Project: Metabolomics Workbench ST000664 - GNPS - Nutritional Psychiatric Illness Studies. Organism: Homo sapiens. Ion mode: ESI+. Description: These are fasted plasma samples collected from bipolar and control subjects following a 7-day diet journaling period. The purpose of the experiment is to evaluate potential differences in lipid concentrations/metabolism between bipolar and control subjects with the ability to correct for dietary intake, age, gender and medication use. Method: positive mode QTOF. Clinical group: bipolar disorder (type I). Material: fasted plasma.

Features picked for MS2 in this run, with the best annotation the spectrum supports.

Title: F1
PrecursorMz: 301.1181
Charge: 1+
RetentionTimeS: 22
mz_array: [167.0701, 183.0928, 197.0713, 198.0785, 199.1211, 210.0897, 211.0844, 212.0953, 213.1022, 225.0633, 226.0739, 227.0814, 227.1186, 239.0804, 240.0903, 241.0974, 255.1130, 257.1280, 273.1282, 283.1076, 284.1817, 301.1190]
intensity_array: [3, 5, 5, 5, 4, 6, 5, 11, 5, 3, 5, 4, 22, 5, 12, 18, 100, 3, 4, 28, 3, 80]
label: [null, "C12H11N2+", "C12H9N2O+", null, null, null, null, "C13H12N2O+•", "C13H13N2O+ (loss of C3H4O3)", null, null, null, "C14H15N2O+ (loss of C2H2O3)", "C14H11N2O2+ (loss of C2H6O2)", "C14H12N2O2+•", "C14H13N2O2+ (loss of C2H4O2)", "C15H15N2O2+ (loss of CH2O2)", null, null, "C16H15N2O3+ (loss of H2O)", null, "precursor"]
Call: Composition C16H17N2O4+; not identified further.

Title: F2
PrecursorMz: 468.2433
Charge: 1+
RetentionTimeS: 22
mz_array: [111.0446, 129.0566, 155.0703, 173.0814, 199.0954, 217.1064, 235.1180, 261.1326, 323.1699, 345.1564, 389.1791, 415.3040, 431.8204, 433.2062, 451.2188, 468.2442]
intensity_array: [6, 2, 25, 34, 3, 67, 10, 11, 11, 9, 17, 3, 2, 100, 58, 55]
label: ["C6H7O2+", null, "C8H11O3+", "C8H13O4+", null, "C10H17O5+", "C10H19O6+", "C12H21O6+", "C14H27O8+", null, "C18H29O9+ (loss of C2H9NO2)", null, null, "C20H33O10+ (loss of H2O + NH3)", "C20H35O11+ (loss of NH3)", "precursor"]
Call: Ion C20H38NO11+, likely [M+NH4]+ of C20H34O11; structure open. Class: Carboxylic acids and derivatives.
Possible structures for C20H34O11 [M+NH4]+ (probability): O=C(O)CCCCC(=O)OCCOCCOC(=O)CCCCC(=O)OCCOCCO (in silico) 11%; other 89%

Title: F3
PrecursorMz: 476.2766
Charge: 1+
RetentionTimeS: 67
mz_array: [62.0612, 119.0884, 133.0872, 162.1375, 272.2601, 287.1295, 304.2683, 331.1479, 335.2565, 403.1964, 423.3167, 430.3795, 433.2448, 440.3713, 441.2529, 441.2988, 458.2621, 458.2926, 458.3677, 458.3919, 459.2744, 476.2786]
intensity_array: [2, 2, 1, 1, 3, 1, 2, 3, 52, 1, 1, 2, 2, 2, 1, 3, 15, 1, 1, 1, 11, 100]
label: [null, null, null, null, "C16H34NO2+", null, null, null, "C21H35O3+", null, null, null, null, null, null, null, null, null, null, null, "C23H42NO6P+•", "precursor"]
Call: lysophosphatidylethanolamine; LPE 18:3; C23H42NO7P; [M+H]+.

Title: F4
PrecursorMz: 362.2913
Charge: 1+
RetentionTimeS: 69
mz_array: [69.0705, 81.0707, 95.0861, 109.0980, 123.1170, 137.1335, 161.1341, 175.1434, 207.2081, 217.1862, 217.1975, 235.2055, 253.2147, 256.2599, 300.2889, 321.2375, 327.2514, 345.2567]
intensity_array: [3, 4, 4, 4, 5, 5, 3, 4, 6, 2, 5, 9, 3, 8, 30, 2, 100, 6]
label: [null, null, null, null, "C9H15+", "C10H17+", null, null, null, null, null, "C16H27O+", null, null, "C18H38NO2+ (loss of CH2O3)", null, "C19H35O4+ (loss of H2O + NH3)", null]
Call: Composition C19H40NO5+; not identified further.

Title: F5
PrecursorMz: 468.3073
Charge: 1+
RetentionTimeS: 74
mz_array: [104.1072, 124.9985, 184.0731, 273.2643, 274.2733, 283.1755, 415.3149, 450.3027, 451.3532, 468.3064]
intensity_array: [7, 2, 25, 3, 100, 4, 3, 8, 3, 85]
label: ["C5H14NO+", null, "C5H15NO4P+", null, "C16H36NO2+", null, null, null, null, "precursor"]
Call: Composition C22H47NO7P+; not identified further.

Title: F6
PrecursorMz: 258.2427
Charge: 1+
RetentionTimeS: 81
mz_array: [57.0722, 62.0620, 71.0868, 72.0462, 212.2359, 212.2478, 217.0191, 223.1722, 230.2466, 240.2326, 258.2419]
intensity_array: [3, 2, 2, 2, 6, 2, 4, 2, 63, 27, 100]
label: [null, null, null, null, "C14H30N+ (loss of CH2O2)", null, null, null, "C14H32NO+ (loss of CO)", "C15H30NO+ (loss of H2O)", "precursor"]
Call: Ion C15H32NO2+, likely [M+H]+ of C15H31NO2; structure open.

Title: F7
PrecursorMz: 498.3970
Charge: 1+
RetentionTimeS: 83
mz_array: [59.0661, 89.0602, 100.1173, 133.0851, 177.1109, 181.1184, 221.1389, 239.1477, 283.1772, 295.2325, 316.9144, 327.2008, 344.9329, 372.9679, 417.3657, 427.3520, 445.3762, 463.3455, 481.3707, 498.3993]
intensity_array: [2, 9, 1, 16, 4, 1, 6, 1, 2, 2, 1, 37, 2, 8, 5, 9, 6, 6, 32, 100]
label: [null, "C4H9O2+", null, "C6H13O3+", null, null, "C10H21O5+", null, "C12H27O7+", null, null, "C14H31O8+", null, null, null, null, null, null, "C25H53O8+ (loss of NH3)", "precursor"]
Call: Ion C25H56NO8+, likely [M+NH4]+ of C25H52O8; structure open. Class: Organooxygen compounds.
Possible structures for C25H52O8 [M+NH4]+ (probability): CCCCCCCCCCCOCCOCCOCCOCCOCCOCCOCCO 30%; CCCCCCCCCC(C)OCCOCCOCCOCCOCCOCCOCCO (in silico) 6%; other 64%

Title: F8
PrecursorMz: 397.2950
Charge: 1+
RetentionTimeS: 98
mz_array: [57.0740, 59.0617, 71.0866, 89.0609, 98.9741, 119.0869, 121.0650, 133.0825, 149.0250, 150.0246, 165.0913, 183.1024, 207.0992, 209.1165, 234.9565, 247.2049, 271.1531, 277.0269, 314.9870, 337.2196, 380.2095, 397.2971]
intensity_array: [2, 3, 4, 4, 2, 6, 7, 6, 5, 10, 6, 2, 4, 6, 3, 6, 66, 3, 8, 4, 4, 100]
label: [null, null, "C5H11+", null, null, null, "C8H9O+", null, null, null, "C10H13O2+", null, null, "C12H17O3+", null, "C17H27O+", "C14H23O5+", null, null, null, null, "precursor"]
Call: Composition C23H41O5+; not identified further. Another ion of the same compound would help confirm this.

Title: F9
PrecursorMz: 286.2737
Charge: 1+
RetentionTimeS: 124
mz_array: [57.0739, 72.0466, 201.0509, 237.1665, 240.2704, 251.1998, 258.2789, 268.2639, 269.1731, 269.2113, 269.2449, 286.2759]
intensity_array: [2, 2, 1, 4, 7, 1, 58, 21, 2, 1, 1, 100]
label: [null, null, null, null, "C16H34N+ (loss of CH2O2)", null, "C16H36NO+ (loss of CO)", "C17H34NO+ (loss of H2O)", null, null, null, "precursor"]
Call: Ion C17H36NO2+, likely [M+H]+ of C17H35NO2; structure open.

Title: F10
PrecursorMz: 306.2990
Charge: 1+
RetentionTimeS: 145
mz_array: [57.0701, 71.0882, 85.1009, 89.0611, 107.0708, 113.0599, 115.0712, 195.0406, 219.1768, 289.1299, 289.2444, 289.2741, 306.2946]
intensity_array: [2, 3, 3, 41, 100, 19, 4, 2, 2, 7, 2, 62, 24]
label: [null, null, null, null, "C4H11O3+", null, null, null, null, null, null, "C17H37O3+ (loss of NH3)", null]
Call: Ion C17H40NO3+, likely [M+NH4]+ of C17H36O3; structure open.
Possible structures for C17H36O3 [M+NH4]+ (probability): 2-(2-tridecoxyethoxy)ethanol, CCCCCCCCCCCCCOCCOCCO 44%; 2-[2-(11-methyldodecoxy)ethoxy]ethanol, CC(C)CCCCCCCCCCOCCOCCO 3%; other 53%

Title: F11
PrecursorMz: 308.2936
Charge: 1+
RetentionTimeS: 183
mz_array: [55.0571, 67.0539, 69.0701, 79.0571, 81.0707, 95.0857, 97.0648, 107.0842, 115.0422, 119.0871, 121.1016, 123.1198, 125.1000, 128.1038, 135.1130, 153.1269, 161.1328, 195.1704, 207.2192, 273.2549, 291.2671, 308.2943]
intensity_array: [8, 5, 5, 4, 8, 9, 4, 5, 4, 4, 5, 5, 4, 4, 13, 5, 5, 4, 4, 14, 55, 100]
label: [null, "C5H7+", "C5H9+", null, "C6H9+", "C7H11+", "C6H9O+", null, null, null, "C9H13+", null, null, null, null, "C10H17O+", "C12H17+", null, null, null, "C20H35O+ (loss of NH3)", "precursor"]
Call: Composition C20H38NO+; not identified further.

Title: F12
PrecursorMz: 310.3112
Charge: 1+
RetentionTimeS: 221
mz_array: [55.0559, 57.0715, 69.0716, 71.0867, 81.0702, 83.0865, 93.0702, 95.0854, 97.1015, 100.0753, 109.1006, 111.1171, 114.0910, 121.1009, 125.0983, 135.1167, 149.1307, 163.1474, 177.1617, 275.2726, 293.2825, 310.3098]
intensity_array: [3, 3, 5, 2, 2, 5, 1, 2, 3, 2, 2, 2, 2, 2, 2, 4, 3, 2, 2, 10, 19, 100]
label: [null, null, null, "C5H11+", "C6H9+", "C6H11+", "C7H9+", "C7H11+", "C7H13+", "C5H10NO+", "C8H13+", "C8H15+", "C6H12NO+", "C9H13+", null, "C10H15+", null, "C12H19+", null, "C20H35+ (loss of H2O + NH3)", "C20H37O+ (loss of NH3)", "precursor"]
Call: Composition C20H40NO+; not identified further.

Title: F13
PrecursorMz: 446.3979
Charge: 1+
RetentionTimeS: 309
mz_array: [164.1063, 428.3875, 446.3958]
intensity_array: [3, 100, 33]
label: [null, "C29H50NO+ (loss of H2O)", "precursor"]
Call: Ion formula probably C29H52NO2+.
Possible structures for C29H51NO2 [M+H]+ (probability): Cc1c(C)c2c(c(C)c1NO)CCC(C)(CCCC(C)CCCC(C)CCCC(C)C)O2 10%; Cc1c(N)c(C)c2c(c1CO)OC(C)(CCCC(C)CCCC(C)CCCC(C)C)CC2 (in silico) 4%; other 86%

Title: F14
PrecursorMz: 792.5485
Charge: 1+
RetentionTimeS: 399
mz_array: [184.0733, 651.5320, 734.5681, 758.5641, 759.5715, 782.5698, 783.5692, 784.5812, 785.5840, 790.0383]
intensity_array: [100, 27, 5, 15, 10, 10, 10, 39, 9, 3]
label: ["C5H15NO4P+", null, null, null, null, null, null, null, null, null]
Call: Level 4: C45H79NO8P+.

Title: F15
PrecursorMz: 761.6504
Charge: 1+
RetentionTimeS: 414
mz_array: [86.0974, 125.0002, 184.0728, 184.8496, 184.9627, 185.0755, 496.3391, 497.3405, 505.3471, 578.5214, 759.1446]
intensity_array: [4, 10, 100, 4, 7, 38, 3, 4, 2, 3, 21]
label: ["C5H12N+", "C2H6O4P+", "C5H15NO4P+", null, null, null, null, null, null, null, null]
Call: sphingomyelin; SM 38:0;O2; C43H89N2O6P; [M+H]+.

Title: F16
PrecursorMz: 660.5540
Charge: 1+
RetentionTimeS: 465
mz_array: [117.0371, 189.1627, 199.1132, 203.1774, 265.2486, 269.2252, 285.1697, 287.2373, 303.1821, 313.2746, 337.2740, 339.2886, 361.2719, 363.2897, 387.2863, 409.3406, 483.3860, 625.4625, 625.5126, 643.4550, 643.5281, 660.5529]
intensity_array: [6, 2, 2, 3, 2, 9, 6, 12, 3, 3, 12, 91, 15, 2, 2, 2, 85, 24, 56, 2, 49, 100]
label: [null, null, null, null, null, "C20H29+", "C15H25O5+", "C20H31O+", null, null, "C21H37O3+", "C21H39O3+", "C23H37O3+", null, null, null, null, null, null, null, "C41H71O5+ (loss of NH3)", "precursor"]
Call: Ion formula probably C41H74NO5+.

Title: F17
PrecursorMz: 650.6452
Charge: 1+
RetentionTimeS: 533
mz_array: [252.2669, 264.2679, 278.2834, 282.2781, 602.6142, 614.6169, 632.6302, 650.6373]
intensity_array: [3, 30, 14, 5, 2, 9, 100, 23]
label: [null, "C18H34N+", "C19H36N+", "C18H36NO+", null, null, "C42H82NO2+ (loss of H2O)", "precursor"]
Call: ceramide; Cer 42:1;O2; C42H83NO3; [M+H]+. Only the total of carbons and double bonds is known.

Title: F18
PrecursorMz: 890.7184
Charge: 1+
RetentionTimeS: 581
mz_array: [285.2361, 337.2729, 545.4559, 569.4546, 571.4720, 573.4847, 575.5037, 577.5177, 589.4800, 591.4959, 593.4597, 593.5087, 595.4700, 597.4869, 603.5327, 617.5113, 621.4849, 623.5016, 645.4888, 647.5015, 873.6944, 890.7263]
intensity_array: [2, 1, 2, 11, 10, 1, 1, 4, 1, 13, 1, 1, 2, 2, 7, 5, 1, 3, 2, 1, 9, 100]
label: [null, "C21H37O3+", "C35H61O4+", "C37H61O4+", "C37H63O4+", "C37H65O4+", "C37H67O4+", "C37H69O4+", "C37H65O5+", "C37H67O5+", "C39H61O4+", null, "C39H63O4+", "C39H65O4+", "C39H71O4+", "C39H69O5+", "C41H65O4+", "C41H67O4+", "C43H65O4+", "C43H67O4+", "C57H93O6+ (loss of NH3)", "precursor"]
Call: Ion formula probably C57H96NO6+.

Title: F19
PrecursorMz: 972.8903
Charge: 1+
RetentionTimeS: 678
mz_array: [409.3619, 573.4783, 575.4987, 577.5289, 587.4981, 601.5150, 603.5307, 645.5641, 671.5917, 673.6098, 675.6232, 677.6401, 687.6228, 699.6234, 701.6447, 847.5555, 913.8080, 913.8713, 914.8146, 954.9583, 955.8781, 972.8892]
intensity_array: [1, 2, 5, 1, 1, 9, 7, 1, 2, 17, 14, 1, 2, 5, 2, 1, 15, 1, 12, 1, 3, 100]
label: [null, "C36H63NO4+•", null, null, null, "C39H69O4+", "C39H71O4+", null, null, "C44H81O4+", null, "C44H85O4+", null, null, "C46H85O4+", null, null, null, "C58H108NO6+ (loss of C4H10)", null, null, "precursor"]
Call: Ion formula probably C62H118NO6+.
